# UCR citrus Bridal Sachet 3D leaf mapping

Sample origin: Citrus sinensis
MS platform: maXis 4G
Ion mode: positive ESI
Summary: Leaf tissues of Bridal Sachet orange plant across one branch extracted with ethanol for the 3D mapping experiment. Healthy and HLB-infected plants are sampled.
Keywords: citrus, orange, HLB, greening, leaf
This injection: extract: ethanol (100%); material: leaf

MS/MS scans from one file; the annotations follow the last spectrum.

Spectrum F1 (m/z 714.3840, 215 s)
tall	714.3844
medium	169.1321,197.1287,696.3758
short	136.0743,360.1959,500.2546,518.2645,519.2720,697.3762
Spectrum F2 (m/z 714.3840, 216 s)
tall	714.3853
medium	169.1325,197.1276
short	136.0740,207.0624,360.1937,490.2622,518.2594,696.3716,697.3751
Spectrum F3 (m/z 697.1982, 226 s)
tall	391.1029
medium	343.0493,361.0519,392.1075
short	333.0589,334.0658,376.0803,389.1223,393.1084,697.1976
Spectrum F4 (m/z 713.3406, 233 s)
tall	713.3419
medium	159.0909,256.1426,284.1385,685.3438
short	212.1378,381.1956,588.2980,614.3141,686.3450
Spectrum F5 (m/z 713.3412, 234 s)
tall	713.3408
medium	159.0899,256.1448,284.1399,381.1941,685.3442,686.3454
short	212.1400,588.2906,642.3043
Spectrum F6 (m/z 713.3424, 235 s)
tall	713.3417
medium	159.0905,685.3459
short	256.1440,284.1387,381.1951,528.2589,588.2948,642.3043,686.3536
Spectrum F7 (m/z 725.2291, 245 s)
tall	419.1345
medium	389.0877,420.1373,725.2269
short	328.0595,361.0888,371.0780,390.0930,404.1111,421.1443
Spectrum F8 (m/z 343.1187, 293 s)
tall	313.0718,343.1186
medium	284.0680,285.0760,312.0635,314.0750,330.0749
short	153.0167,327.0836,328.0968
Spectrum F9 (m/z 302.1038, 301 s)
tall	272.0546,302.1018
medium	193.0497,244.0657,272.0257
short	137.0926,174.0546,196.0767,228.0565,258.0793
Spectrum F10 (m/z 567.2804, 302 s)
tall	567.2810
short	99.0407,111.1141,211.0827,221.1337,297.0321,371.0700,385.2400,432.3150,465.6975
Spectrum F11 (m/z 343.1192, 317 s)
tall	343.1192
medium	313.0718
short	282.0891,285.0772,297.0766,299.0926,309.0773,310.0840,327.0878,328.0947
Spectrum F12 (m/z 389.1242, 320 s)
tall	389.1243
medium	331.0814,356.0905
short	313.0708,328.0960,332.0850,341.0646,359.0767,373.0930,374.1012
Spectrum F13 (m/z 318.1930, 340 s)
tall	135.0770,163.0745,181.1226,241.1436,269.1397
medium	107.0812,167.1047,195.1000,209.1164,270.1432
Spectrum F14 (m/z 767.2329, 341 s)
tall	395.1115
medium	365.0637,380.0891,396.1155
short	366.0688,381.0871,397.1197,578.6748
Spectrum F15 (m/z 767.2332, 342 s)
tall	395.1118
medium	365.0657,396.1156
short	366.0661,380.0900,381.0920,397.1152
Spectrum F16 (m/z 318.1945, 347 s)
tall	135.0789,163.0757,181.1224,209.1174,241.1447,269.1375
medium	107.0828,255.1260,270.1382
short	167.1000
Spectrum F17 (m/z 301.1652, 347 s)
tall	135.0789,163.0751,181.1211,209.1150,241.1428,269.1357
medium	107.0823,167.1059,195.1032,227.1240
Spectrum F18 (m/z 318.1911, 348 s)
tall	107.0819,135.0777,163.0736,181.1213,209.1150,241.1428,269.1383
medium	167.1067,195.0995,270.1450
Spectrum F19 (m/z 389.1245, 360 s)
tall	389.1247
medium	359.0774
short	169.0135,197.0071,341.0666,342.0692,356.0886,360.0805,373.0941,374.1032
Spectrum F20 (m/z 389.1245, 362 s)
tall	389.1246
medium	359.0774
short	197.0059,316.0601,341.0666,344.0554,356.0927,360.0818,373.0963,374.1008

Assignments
F1 (714.3840): Ion C35H52N7O9+, likely [M+H]+ of C35H51N7O9; structure open. (p = 0.97).
Peak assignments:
  136.0743 = C8H10NO+
  169.1321 = C9H17N2O+
  197.1287 = C10H17N2O2+
  518.2645 = C30H36N3O5+
  696.3758 = C35H50N7O8+ (H2O lost)
  714.3844 = precursor
Structure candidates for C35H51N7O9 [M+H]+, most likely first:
  CC(C)C1NC(=O)C2CCCN2C(=O)C(C(C)C)NC(=O)C2CCCN2C(=O)C(C(C)O)NC(=O)CNC(=O)C(Cc2ccc(O)cc2)NC1=O (in silico) 21%
  other 79%
F2 (714.3840): Ion C35H52N7O9+, likely [M+H]+ of C35H51N7O9; structure open. (p = 0.97).
Peak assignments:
  169.1325 = C9H17N2O+
  197.1276 = C10H17N2O2+
  696.3716 = C35H50N7O8+ (H2O lost)
  714.3853 = precursor
Structure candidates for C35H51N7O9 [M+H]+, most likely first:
  CC(C)C1NC(=O)C2CCCN2C(=O)C(C(C)C)NC(=O)C2CCCN2C(=O)C(C(C)O)NC(=O)CNC(=O)C(Cc2ccc(O)cc2)NC1=O (in silico) 21%
  other 79%
F3 (697.1982): Ion C31H37O18+, likely [M+H]+ of C31H36O18; structure open. (p = 0.95).
Peak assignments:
  333.0589 = C16H13O8+
  343.0493 = C10H15O13+
  361.0519 = C17H13O9+
  389.1223 = C20H21O8+
  697.1976 = precursor
Structure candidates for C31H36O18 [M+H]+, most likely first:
  COc1cc(-c2oc3c(OC)c(O)c(OC)c(OC)c3c(=O)c2OC2OC(COC(=O)CC(C)(O)CC(=O)O)C(O)C(O)C2O)ccc1O 26%
  other 74%
F4 (713.3406): Ion C37H45N8O7+, likely [M+H]+ of C37H44N8O7; structure open. Likely class: Carboxylic acids and derivatives.
Peak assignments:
  159.0909 = C10H11N2+
  212.1378 = C10H18N3O2+
  256.1426 = C15H18N3O+
  284.1385 = C16H18N3O2+
  685.3438 = C36H45N8O6+ (CO lost)
  713.3419 = precursor
Structure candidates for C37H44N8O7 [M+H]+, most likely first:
  CC1NC(=O)CNC(=O)CNC(=O)C(Cc2ccccc2)NC(=O)C(Cc2c[nH]c3ccccc23)NC(=O)C2CCCN2C(=O)C2CCCN2C1=O (in silico) 21%
  other 79%
F5 (713.3412): Ion C37H45N8O7+, likely [M+H]+ of C37H44N8O7; structure open. (p = 0.96).
Peak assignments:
  159.0899 = C10H11N2+
  256.1448 = C15H18N3O+
  642.3043 = C34H40N7O6+ (C3H5NO lost)
  685.3442 = C36H45N8O6+ (CO lost)
  713.3408 = precursor
Structure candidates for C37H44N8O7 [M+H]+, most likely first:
  CC1NC(=O)CNC(=O)CNC(=O)C(Cc2ccccc2)NC(=O)C(Cc2c[nH]c3ccccc23)NC(=O)C2CCCN2C(=O)C2CCCN2C1=O (in silico) 21%
  other 79%
F6 (713.3424): Ion C37H45N8O7+, likely [M+H]+ of C37H44N8O7; structure open. Likely class: Carboxylic acids and derivatives.
Peak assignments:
  159.0905 = C10H11N2+
  256.1440 = C15H18N3O+
  284.1387 = C16H18N3O2+
  642.3043 = C34H40N7O6+ (C3H5NO lost)
  685.3459 = C36H45N8O6+ (CO lost)
  713.3417 = precursor
Structure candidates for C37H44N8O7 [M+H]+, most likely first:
  CC1NC(=O)CNC(=O)CNC(=O)C(Cc2ccccc2)NC(=O)C(Cc2c[nH]c3ccccc23)NC(=O)C2CCCN2C(=O)C2CCCN2C1=O (in silico) 21%
  other 79%
F7 (725.2291): Ion C33H41O18+, likely [M+H]+ of C33H40O18; structure open. (p = 0.98).
Peak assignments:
  361.0888 = C18H17O8+
  421.1443 = C21H25O9+
  725.2269 = precursor
Structure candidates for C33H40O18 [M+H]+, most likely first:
  Natsudaidain 3-(4-O-3-hydroxy-3-methylglutaroylglucoside), COc1ccc(-c2oc3c(OC)c(OC)c(OC)c(OC)c3c(=O)c2OC2OC(CO)C(OC(=O)CC(C)(O)CC(=O)O)C(O)C2O)cc1OC 43%
  COc1ccc(-c2oc3c(OC)c(OC)c(OC)c(OC)c3c(=O)c2OC2OC(COC(=O)CC(C)(O)CC(=O)O)C(O)C(O)C2O)cc1OC 36%
  other 21%
F8 (343.1187): Formula C19H18O6, ion [M+H]+. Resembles 6-Demethoxytangeretin (COc1ccc(-c2cc(=O)c3c(OC)cc(OC)c(OC)c3o2)cc1) but not peak for peak; possibly an isomer.
Peak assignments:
  153.0167 = C7H5O4+
  285.0760 = C16H13O5+ (C3H6O lost)
  313.0718 = C17H13O6+ (C2H6 lost)
  327.0836 = C18H15O6+ (CH4 lost)
  343.1186 = precursor
F9 (302.1038): Ion C16H16NO5+, likely [M+H]+ of C16H15NO5; structure open. Likely class: Quinolines and derivatives. (p = 0.92).
Peak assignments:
  174.0546 = C10H8NO2+
  193.0497 = C10H9O4+
  196.0767 = C13H10NO+
  272.0546 = C14H10NO5+ (C2H6 lost)
  302.1018 = precursor
Structure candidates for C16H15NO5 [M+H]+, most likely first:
  Citrusinine I, COc1cc(O)c2c(=O)c3cccc(O)c3n(C)c2c1OC 18%
  Citpressine I, COc1cc(O)c2c(=O)c3ccc(O)c(OC)c3n(C)c2c1 6%
  1,5-dihydroxy-2,3-dimethoxy-10-methyl-9-acridone, COc1cc2c(c(O)c1OC)c(=O)c1cccc(O)c1n2C 4%
  other 72%
F10 (567.2804): Unknown.
F11 (343.1192): Neutral formula C19H18O6 ([M+H]+); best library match Scutellarein tetramethyl ether, SMILES COc1ccc(-c2cc(=O)c3c(OC)c(OC)c(OC)cc3o2)cc1.
Peak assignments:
  285.0772 = C16H13O5+ (C3H6O lost)
  297.0766 = C17H13O5+ (C2H6O lost)
  299.0926 = C17H15O5+ (C2H4O lost)
  309.0773 = C18H13O5+ (CH6O lost)
  313.0718 = C17H13O6+ (C2H6 lost)
  327.0878 = C18H15O6+ (CH4 lost)
  343.1192 = precursor
F12 (389.1242): [M+H]+ of C20H20O8. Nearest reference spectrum Artemetin, COc1ccc(-c2oc3cc(OC)c(OC)c(O)c3c(=O)c2OC)cc1OC; the fit is partial, so an isomer is as likely.
Peak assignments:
  313.0708 = C17H13O6+ (C3H8O2 lost)
  331.0814 = C17H15O7+ (C3H6O lost)
  341.0646 = C18H13O7+ (C2H8O lost)
  359.0767 = C18H15O8+ (C2H6 lost)
  373.0930 = C19H17O8+ (CH4 lost)
  389.1243 = precursor
F13 (318.1930): Ion C15H28NO6+, likely [M+NH4]+ of C15H24O6; structure open. (p = 0.96).
Peak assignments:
  163.0745 = C10H11O2+
  167.1047 = C10H15O2+
  181.1226 = C11H17O2+
  209.1164 = C12H17O3+
  241.1436 = C13H21O4+ (C2H7NO2 lost)
  269.1397 = C14H21O5+ (CH7NO lost)
F14 (767.2329): Composition C40H40NaO14+; not identified further.
F15 (767.2332): Composition C40H40NaO14+; not identified further. Likely class: Flavonoids. (p = 1.00)
F16 (318.1945): Ion C15H28NO6+, likely [M+NH4]+ of C15H24O6; structure open.
Peak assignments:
  135.0789 = C9H11O+
  163.0757 = C10H11O2+
  181.1224 = C11H17O2+
  209.1174 = C12H17O3+
  241.1447 = C13H21O4+ (C2H7NO2 lost)
  269.1375 = C14H21O5+ (CH7NO lost)
F17 (301.1652): Ion C15H25O6+, likely [M+H]+ of C15H24O6; structure open. (p = 0.97).
Peak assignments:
  135.0789 = C9H11O+
  163.0751 = C10H11O2+
  167.1059 = C10H15O2+
  181.1211 = C11H17O2+
  209.1150 = C12H17O3+ (C3H8O3 lost)
  241.1428 = C13H21O4+ (C2H4O2 lost)
  269.1357 = C14H21O5+ (CH4O lost)
F18 (318.1911): Ion C15H28NO6+, likely [M+NH4]+ of C15H24O6; structure open.
Peak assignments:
  163.0736 = C10H11O2+
  167.1067 = C10H15O2+
  181.1213 = C11H17O2+
  209.1150 = C12H17O3+
  241.1428 = C13H21O4+ (C2H7NO2 lost)
  269.1383 = C14H21O5+ (CH7NO lost)
F19 (389.1245): [M+H]+, C20H20O8, c1(OC)cc(-c2cc(=O)c3c(O)c(OC)c(OC)c(OC)c3o2)ccc1OC, 5-Demethylnobiletin [level 2].
Peak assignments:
  169.0135 = C7H5O5+
  197.0071 = C8H5O6+
  341.0666 = C18H13O7+ (C2H8O lost)
  359.0774 = C18H15O8+ (C2H6 lost)
  389.1247 = precursor
F20 (389.1245): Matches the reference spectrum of 5-Demethylnobiletin. Formula C20H20O8, ion [M+H]+, structure COc1ccc(-c2cc(=O)c3c(O)c(OC)c(OC)c(OC)c3o2)cc1OC.
Peak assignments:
  197.0059 = C8H5O6+
  341.0666 = C18H13O7+ (C2H8O lost)
  359.0774 = C18H15O8+ (C2H6 lost)
  389.1246 = precursor
